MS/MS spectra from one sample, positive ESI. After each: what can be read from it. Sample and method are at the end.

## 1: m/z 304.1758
strong (>30%): 85.029 [C4H5O2+] 203.054 [C8H11O6+]
medium (5-30%): 70.064 [C4H8N+] 103.038 [C4H7O3+] 114.108 130.063 144.105 158.056 164.872 228.179 262.131 274.091 304.173 [C14H26NO6+ (precursor)]
weak (<5%): 101.021 119.033 [C4H7O4+] 129.099 134.119 [C6H16NO2+] 241.931 243.153 246.011 250.850 276.286
ID: Composition C14H26NO6+; not identified further. Class: Fatty Acyls.

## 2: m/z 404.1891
strong (>30%): 289.162 [C10H21N6O4+] 404.187 [C14H26N7O7+ (precursor)]
medium (5-30%): 158.091 [C6H12N3O2+] 175.117 185.057 255.109 [C10H15N4O4+] 272.135 [C10H18N5O4+] 290.164 314.769 369.152 [C14H21N6O6+ (H2O + NH3 lost)] 387.164 [C14H23N6O7+ (NH3 lost)]
weak (<5%): 70.029 70.065 113.072 115.088 [C5H11N2O+] 130.099 176.117 284.952 324.128 359.169 370.133 388.165
ID: Likely formula C14H25N7O7 ([M+H]+, ion C14H26N7O7+).
Chance of each structure for C14H25N7O7 [M+H]+: Asp-Asn-Arg, NC(=O)CC(NC(=O)C(N)CC(=O)O)C(=O)NC(CCCN=C(N)N)C(=O)O: 0.52; none of these: 0.48

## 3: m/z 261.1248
strong (>30%): 82.064 [C5H8N+] 130.064 [C9H8N+] 158.060 [C10H8NO+] 187.055 215.117 [C13H15N2O+ (CH2O2 lost)]
medium (5-30%): 46.029 [CH4NO+] 53.939 95.088 100.951 123.954 132.042 137.880 144.081 [C10H10N+] 158.868 165.091 [C10H13O2+ (C4H4N2O lost)] 172.860 173.873 175.084 176.073 198.091 [C13H12NO+ (CH5NO2 lost)] 199.939 216.828
ID: Likely formula C14H16N2O3 ([M+H]+, ion C14H17N2O3+).

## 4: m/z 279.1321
strong (>30%): 151.047 [C5H8N2NaO2+] 152.032 [C5H7NNaO3+] 262.101 279.131 [C12H20N2NaO4+ (precursor)]
medium (5-30%): 67.055 [C5H7+] 93.974 100.992 105.069 [C8H9+] 120.079 123.052 [C4H8N2NaO+] 124.036 [C4H7NNaO2+] 129.071 134.987 144.960 159.006 169.058 [C5H10N2NaO3+] 189.040 206.888 229.029
weak (<5%): 188.942 210.867 232.825
ID: Composition C12H20N2NaO4+; not identified further. Class: Carboxylic acids and derivatives. This ion alone may not settle the call.

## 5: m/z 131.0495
strong (>30%): 77.038 [C6H5+ (C3H2O lost)] 103.054 [C8H7+ (CO lost)]
medium (5-30%): 57.937 102.046
weak (<5%): 51.024 55.934 56.943 66.949 67.934 68.942 70.957 72.932 74.937 90.903 98.961 103.008 131.049 [C9H7O+ (precursor)]
ID: Composition C9H7O+; not identified further.

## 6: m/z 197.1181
strong (>30%): 91.053 [C7H7+] 107.085 [C8H11+ (C3H6O3 lost)] 133.101 [C10H13+ (CH2O2 + H2O lost)] 135.116 [C10H15+ (CH2O3 lost)] 161.095 [C11H13O+ (2 H2O lost)] 179.108 [C11H15O2+ (H2O lost)]
medium (5-30%): 41.039 [C3H5+] 43.055 [C3H7+] 51.940 59.049 [C3H7O+] 81.069 [C6H9+] 93.070 [C7H9+] 95.048 [C6H7O+] 95.086 [C7H11+] 99.090 105.070 [C8H9+ (C3H8O3 lost)] 119.047 119.085 [C9H11+ (C2H6O3 lost)] 123.044 [C7H7O2+ (C4H10O lost)] 123.118 [C9H15+ (C2H2O3 lost)] 128.060 197.116 [C11H17O3+ (precursor)]
ID: Likely formula C11H16O3 ([M+H]+, ion C11H17O3+).
Chance of each structure for C11H16O3 [M+H]+: Loliolide, CC1(C)CC(O)CC2(C)OC(=O)C=C12: 0.47; 2-hydroxy-8-methyl-10-oxatricyclo[5.4.0.04,8]undecan-9-one, CC12C(=O)OCC3C(O)CC1CCC32: 0.08; 8-hydroxy-5,5-dimethyl-4-oxatricyclo[5.2.1.02,6]decan-3-one, CC1(C)OC(=O)C2C3CC(O)C(C3)C21: 0.06; CC(C)(O)C1C2CC3OC(=O)C1C3C2: 0.03; none of these: 0.36

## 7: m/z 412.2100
strong (>30%): 104.107 [C5H14NO+] 184.073 [C5H15NO4P+]
medium (5-30%): 86.059 [C4H8NO+] 86.096 [C5H12N+] 394.197 [C17H33NO7P+ (H2O lost)] 412.208 [C17H35NO8P+ (precursor)]
weak (<5%): 72.080 101.069 105.108 110.071 113.963 125.000 143.081 155.107 166.064 229.138 258.110 [C8H21NO6P+] 290.063 335.120 348.998
ID: Likely formula C17H34NO8P ([M+H]+, ion C17H35NO8P+). Class: Glycerophospholipids.

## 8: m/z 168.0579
strong (>30%): 115.055 116.062 168.058 [C9H11ClN+ (precursor)]
medium (5-30%): 42.035 [C2H4N+] 56.050 [C3H6N+] 117.054 132.080 [C9H10N+ (HCl lost)] 133.088 151.030 [C9H8Cl+ (NH3 lost)]
weak (<5%): 76.957 79.943 90.047 91.055 93.966 94.942 96.934 118.065 138.012 140.028 149.015 152.027 153.034
ID: Likely formula C9H10ClN ([M+H]+, ion C9H11ClN+). Class: Benzene and substituted derivatives.

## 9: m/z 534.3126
strong (>30%): 45.034 [C2H5O+] 89.060 [C4H9O2+] 103.039 [C4H7O3+] 133.086 [C6H13O3+] 517.284 [C22H45O13+ (NH3 lost)]
medium (5-30%): 87.044 [C4H7O2+] 131.070 [C6H11O3+] 134.089 147.066 [C6H11O4+] 175.097 [C8H15O4+] 177.112 [C8H17O4+] 191.093 [C8H15O5+] 219.121 [C10H19O5+] 221.137 [C10H21O5+] 235.117 [C10H19O6+] 534.312 [C22H48NO13+ (precursor)]
weak (<5%): 73.065 103.073 163.096 [C7H15O4+] 207.123 [C9H19O5+] 279.142 518.284 [C21H44NO13+ (CH4 lost)]
ID: Ion C22H48NO13+; neutral C22H44O13, RDBE 1; structure open.

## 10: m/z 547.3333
strong (>30%): 45.034 [C2H5O+] 89.060 [C4H9O2+] 133.086 [C6H13O3+]
medium (5-30%): 87.044 [C4H7O2+] 177.111 [C8H17O4+] 221.137 [C10H21O5+]
weak (<5%): 46.037 59.048 69.069 73.065 90.063 91.075 120.080 131.070 134.086 175.095 178.116 267.180 293.134 309.190 363.094 547.332 [C24H51O13+ (precursor)]
ID: Composition C24H51O13+; not identified further.

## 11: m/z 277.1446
strong (>30%): 189.090 [C12H13O2+ (C4H8O2 lost)] 203.144 [C14H19O+ (C2H2O3 lost)] 213.126 [C15H17O+ (CH2O2 + H2O lost)] 215.106 [C14H15O2+ (C2H6O2 lost)] 217.121 [C14H17O2+ (C2H4O2 lost)] 231.136 [C15H19O2+ (CH2O2 lost)] 241.121 [C16H17O2+ (2 H2O lost)] 259.134 [C16H19O3+ (H2O lost)]
medium (5-30%): 83.050 [C5H7O+] 93.070 [C7H9+] 139.075 [C8H11O2+] 159.119 161.095 [C11H13O+] 165.090 [C10H13O2+] 176.081 189.124 202.098 216.108 217.083 226.097 231.096 244.110
ID: Likely formula C16H20O4 ([M+H]+, ion C16H21O4+).
Chance of each structure: CC1=C(C)C(=O)C(CCC2(C)CCC(=O)O2)=C(C)C1=O as [M+H]+: 0.21; CC(=CCC1=C(C)C(=O)C(C)=C(C)C1=O)CCC(=O)O as [M+H]+: 0.16; Tocopheronic acid, CC1=C(C)C(=O)C(CCC(C)(O)CCC(=O)O)=C(C)C1=O as [M+H-H2O]+: 0.07; none of these: 0.56

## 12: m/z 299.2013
strong (>30%): 197.132 [C15H17+] 253.195 [C19H25+ (CH2O2 lost)] 299.199 [C20H27O2+ (precursor)]
medium (5-30%): 81.070 [C6H9+] 83.085 [C6H11+] 93.070 [C7H9+] 95.085 [C7H11+] 107.084 [C8H11+] 119.086 [C9H11+] 133.100 [C10H13+] 145.101 [C11H13+] 147.113 159.115 171.115 173.132 [C13H17+] 210.136 226.166 243.136 [C16H19O2+ (C4H8 lost)] 254.199 257.125 272.142 283.101
ID: Composition C20H27O2+; not identified further.

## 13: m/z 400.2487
strong (>30%): 219.174 [C15H23O+]
medium (5-30%): 165.055 [C9H9O3+] 182.079 [C9H12NO3+]
weak (<5%): 123.117 136.073 147.044 175.114 197.079 203.067 203.143 220.014 220.179 243.871 259.092 279.813 294.790 297.144 300.032 326.800 345.820 352.141 367.813
ID: Likely formula C24H33NO4 ([M+H]+, ion C24H34NO4+).
Chance of each structure for C24H33NO4 [M+H]+: CC(C)(C)c1cc(CNC(Cc2ccc(O)cc2)C(=O)O)cc(C(C)(C)C)c1O (in silico): 0.21; none of these: 0.79

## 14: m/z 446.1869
strong (>30%): 100.111 [C6H14N+] 286.064 [C14H12N3O2S+] 304.074 [C14H14N3O3S+] 321.100 [C14H17N4O3S+] 347.081 [C15H15N4O4S+ (C6H13N lost)]
medium (5-30%): 83.085 [C6H11+] 89.056 103.053 [C8H7+] 130.049 [C5H8NO3+] 133.085 135.081 [C9H11O+] 143.153 [C8H19N2+] 147.116 [C11H15+] 167.018 222.103 287.068 317.911 322.104 335.232 349.141 355.042 399.129
ID: Likely formula C21H27N5O4S ([M+H]+, ion C21H28N5O4S+). Class: Benzene and substituted derivatives.
Chance of each structure for C21H27N5O4S [M+H]+: Cc1cncc(C(=O)NCCc2ccc(S(=O)(=O)NC(=O)NC3CCCCC3)cc2)n1: 0.13; none of these: 0.87

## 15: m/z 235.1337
strong (>30%): 81.070 [C6H9+] 97.064 [C6H9O+] 109.064 [C7H9O+] 121.064 [C8H9O+] 189.127 [C13H17O+ (CH2O2 lost)] 235.131 [C14H19O3+ (precursor)]
medium (5-30%): 55.019 [C3H3O+] 79.052 93.069 [C7H9+] 95.049 [C6H7O+] 105.068 [C8H9+] 107.084 119.085 [C9H11+] 129.069 [C10H9+] 131.087 133.063 133.101 [C10H13+] 142.077 147.078 157.100 [C12H13+ (C2H6O3 lost)] 199.111 [C14H15O+ (2 H2O lost)] 217.122 [C14H17O2+ (H2O lost)]
ID: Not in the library, but it fragments like Rupestonic acid (C=C(C(=O)O)C1CCC(C)C2CC(=O)C(C)=C2C1) offset by -14.0157 = -CH2. So [M+H]+ of C14H18O3. The scaffold is a hypothesis.

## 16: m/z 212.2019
strong (>30%): 83.086 [C6H11+] 212.201 [C13H26NO+ (precursor)]
medium (5-30%): 44.013 [CH2NO+] 46.066 [C2H8N+] 55.054 [C4H7+] 57.070 [C4H9+] 69.069 [C5H9+] 72.044 [C3H6NO+] 74.060 [C3H8NO+] 81.071 [C6H9+] 97.100 [C7H13+] 123.116 [C9H15+ (C4H11NO lost)] 131.062 170.154 [C10H20NO+ (C3H6 lost)]
weak (<5%): 44.050 51.940 95.085 [C7H11+] 100.110 122.915 130.071 151.864 178.159
ID: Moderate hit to N-Ethyl-4-menthane-3-carboxamide, CC(C)C1CCC(C)CC1C(=O)NCC; C13H25NO as [M+H]+. The formula is firmer than the structure. Compound class: Prenol lipids.

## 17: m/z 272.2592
strong (>30%): 86.061 [C4H8NO+] 254.247 [C16H32NO+ (H2O lost)] 272.257 [C16H34NO2+ (precursor)]
medium (5-30%): 57.070 [C4H9+] 72.083 100.076 [C5H10NO+] 104.069 [C4H10NO2+] 118.086 [C5H12NO2+] 164.873 168.864 212.238 [C14H30N+ (C2H4O2 lost)]
weak (<5%): 43.054 49.948 69.068 70.064 84.959 87.077 107.086 166.887 201.161 226.914 255.247
ID: Composition C16H34NO2+; not identified further.

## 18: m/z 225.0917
strong (>30%): 77.039 [C6H5+] 105.033 [C7H5O+] 165.070 [C13H9+ (C2H4O2 lost)] 197.095 [C14H13O+ (CO lost)]
medium (5-30%): 43.055 [C3H7+] 55.054 [C4H7+] 69.070 71.048 [C4H7O+] 91.055 [C7H7+] 95.083 105.069 [C8H9+] 119.048 [C8H7O+] 166.074
weak (<5%): 57.069 104.986 118.921 126.984 137.004 153.065 181.062 194.068 198.100
ID: Composition C15H13O2+; not identified further.

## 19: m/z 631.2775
strong (>30%): 299.139 [C17H19N2O3+] 462.202 476.180 494.227 [C27H32N3O6+] 581.240 [C33H33N4O6+ (CH6O2 lost)] 599.248 [C33H35N4O7+ (CH4O lost)]
medium (5-30%): 180.100 287.137 295.108 [C17H15N2O3+] 297.124 [C17H17N2O3+] 300.144 301.119 301.155 [C17H21N2O3+] 478.195 [C26H28N3O6+] 480.214 492.209 [C27H30N3O6+] 582.237 600.246 613.266 [C34H37N4O7+ (H2O lost)]
weak (<5%): 194.079 583.249 [C33H35N4O6+ (CH4O2 lost)] 613.220
ID: Likely formula C34H38N4O8 ([M+H]+, ion C34H39N4O8+). Class: Tetrapyrroles and derivatives.

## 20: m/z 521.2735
strong (>30%): 345.239 [C20H34NaO3+]
medium (5-30%): 346.243 521.271 [C26H42NaO9+ (precursor)]
weak (<5%): 327.228
ID: Likely formula C26H42O9 ([M+Na]+, ion C26H42NaO9+).

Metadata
Organism: Homo sapiens
Instrument: 6545 Q-TOF LC/MS
Dose: 25 uL injection
Title: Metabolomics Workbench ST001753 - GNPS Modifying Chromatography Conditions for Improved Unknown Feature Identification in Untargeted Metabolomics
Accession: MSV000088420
